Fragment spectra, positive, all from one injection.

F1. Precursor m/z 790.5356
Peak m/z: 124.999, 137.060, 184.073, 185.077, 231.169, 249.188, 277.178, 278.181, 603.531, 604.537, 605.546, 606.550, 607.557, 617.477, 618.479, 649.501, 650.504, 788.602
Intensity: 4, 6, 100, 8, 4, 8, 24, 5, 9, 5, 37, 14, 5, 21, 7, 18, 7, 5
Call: Ion formula probably C45H77NO8P+. Observed at 11.9 min.
Peak assignments: 605.546 C39H73O4+ loss of C6H4NO4P; 603.531 C39H71O4+ loss of C6H6NO4P; 277.178 C17H25O3+; 137.060 C8H9O2+; 124.999 C2H6O4P+

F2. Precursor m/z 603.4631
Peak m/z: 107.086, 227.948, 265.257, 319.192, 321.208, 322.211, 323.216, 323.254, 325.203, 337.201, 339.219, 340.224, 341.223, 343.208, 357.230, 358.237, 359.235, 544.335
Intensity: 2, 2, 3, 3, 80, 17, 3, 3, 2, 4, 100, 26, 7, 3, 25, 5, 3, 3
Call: Not annotated. Observed at 11.5 min.

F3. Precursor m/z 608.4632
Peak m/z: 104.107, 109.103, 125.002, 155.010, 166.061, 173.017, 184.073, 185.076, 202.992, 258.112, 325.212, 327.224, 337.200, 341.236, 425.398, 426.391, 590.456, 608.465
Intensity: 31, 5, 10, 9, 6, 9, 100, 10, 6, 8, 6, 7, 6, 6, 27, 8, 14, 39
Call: LPC 24:0, C32H66NO7P, [M+H]+; lysophosphatidylcholine by its class-specific fragments. Branching and the place of the chain on the backbone are not determined. Observed at 11.7 min.
Peak assignments: 608.465 C32H67NO7P+ (precursor); 590.456 C32H65NO6P+ loss of H2O; 426.391 C26H52NO3+ loss of C6H15O4P; 425.398 C27H53O3+ loss of C5H14NO4P; 325.212 C15H34O5P+; 166.061 C5H13NO3P+; 155.010 C3H8O5P+; 104.107 C5H14NO+

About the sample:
Organism or sample type: Mus musculus
Acquired on: maXis
Preparation in this study: Aqueous and organic extraction fractions; LC-MS on a Bruker maXis QTOF.
Study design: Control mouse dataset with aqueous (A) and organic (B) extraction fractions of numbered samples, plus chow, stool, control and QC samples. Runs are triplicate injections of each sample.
Extract: aqueous
Dataset: Mouse dataset
